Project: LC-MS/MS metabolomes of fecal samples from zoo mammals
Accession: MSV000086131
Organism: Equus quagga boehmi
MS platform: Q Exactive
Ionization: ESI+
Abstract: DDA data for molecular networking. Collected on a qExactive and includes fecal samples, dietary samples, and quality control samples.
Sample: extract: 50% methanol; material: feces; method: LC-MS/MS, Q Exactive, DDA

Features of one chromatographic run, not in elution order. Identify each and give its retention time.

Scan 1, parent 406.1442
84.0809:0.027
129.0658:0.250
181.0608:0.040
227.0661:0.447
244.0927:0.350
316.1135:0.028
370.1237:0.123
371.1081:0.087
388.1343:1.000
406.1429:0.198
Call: Ion formula probably C15H24N3O10+. It comes off at 0.7 min.

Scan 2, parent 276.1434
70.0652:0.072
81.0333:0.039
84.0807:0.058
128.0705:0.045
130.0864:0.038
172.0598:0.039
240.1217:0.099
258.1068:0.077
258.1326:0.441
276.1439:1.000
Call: Ion formula probably C12H22NO6+. It comes off at 0.7 min.

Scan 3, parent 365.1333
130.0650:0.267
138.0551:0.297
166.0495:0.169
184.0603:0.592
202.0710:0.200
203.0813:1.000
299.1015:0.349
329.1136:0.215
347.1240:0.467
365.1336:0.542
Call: Assigned ions: 347.1240 C17H19N2O6+, 329.1136 C17H17N2O5+, 203.0813 C11H11N2O2+, 184.0603 C8H10NO4+, 138.0551 C7H8NO2+, 130.0650 C9H8N+. Ion formula probably C17H21N2O7+. It comes off at 2.1 min.

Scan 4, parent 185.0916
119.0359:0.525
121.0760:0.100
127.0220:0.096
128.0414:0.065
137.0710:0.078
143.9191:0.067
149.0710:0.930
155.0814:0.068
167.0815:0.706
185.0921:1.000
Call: C8H13N2O3+; most likely C8H12N2O3 as [M+H]+. No structure assigned. Likely class: Diazines. It comes off at 1.7 min.

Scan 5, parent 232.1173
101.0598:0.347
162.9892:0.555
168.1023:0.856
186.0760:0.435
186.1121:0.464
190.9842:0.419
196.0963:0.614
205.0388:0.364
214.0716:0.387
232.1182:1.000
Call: Ion formula C10H18NO5+; adduct and structure open. It comes off at 1.5 min.

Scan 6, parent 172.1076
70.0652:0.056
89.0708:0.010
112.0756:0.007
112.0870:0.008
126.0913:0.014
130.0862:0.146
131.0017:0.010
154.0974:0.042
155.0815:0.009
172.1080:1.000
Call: Fragment formulas: 130.0862 C6H12NO2+, 70.0652 C4H8N+. C7H14N3O2+; most likely C7H13N3O2 as [M+H]+. No structure assigned. It comes off at 0.7 min.
Structure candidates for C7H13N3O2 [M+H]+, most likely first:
  2-(1-carbamimidoylpyrrolidin-2-yl)acetic acid, N=C(N)N1CCCC1CC(=O)O, p=0.50
  none of these, p=0.50

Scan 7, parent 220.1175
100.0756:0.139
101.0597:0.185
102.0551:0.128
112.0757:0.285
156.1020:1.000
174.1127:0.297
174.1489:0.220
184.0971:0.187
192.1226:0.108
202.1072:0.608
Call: Fragments: 202.1072 C9H16NO4+, 174.1127 C8H16NO3+, 156.1020 C8H14NO2+, 112.0757 C6H10NO+. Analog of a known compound (CC(O)C(NC(C)C(O)O)C(=O)O); mass difference +26.0157, +C2H2. Formula C9H17NO5, [M+H]+. Treat the relationship as a lead only. It comes off at 2.2 min.

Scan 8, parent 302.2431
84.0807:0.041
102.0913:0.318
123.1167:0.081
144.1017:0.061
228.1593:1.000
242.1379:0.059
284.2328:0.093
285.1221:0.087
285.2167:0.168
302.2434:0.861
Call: Peaks explained: 285.2167 C15H29N2O3+, 284.2328 C15H30N3O2+, 228.1593 C12H22NO3+, 102.0913 C5H12NO+. C15H32N3O3+; most likely C15H31N3O3 as [M+H]+. No structure assigned. It comes off at 2.5 min.

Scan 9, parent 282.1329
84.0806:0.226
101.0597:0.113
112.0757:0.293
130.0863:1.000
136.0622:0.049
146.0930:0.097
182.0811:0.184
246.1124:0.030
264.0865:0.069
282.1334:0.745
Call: Assigned ions: 130.0863 C6H12NO2+, 112.0757 C6H10NO+, 84.0806 C5H10N+. C14H20NO5+; most likely C14H19NO5 as [M+H]+. No structure assigned. It comes off at 2.5 min.

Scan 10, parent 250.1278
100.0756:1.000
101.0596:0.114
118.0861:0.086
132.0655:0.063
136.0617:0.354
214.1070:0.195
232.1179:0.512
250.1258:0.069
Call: Peaks explained: 232.1179 C10H18NO5+, 214.1070 C10H16NO4+, 101.0596 C5H9O2+, 100.0756 C5H10NO+. Ion formula C10H20NO6+; adduct and structure open. It comes off at 2.2 min.

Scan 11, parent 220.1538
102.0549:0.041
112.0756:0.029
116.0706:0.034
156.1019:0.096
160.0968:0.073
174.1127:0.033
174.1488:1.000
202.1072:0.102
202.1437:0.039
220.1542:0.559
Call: Fragment formulas: 202.1437 C10H20NO3+, 174.1488 C9H20NO2+. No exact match. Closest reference: a known compound, O=C(O)C1CCCN1CC(O)CO ([M+H]+ 190.1074), shifted by +30.0470 (+C2H6). Formula C10H21NO4, [M+H]+. The scaffold is a hypothesis. It comes off at 2.1 min.
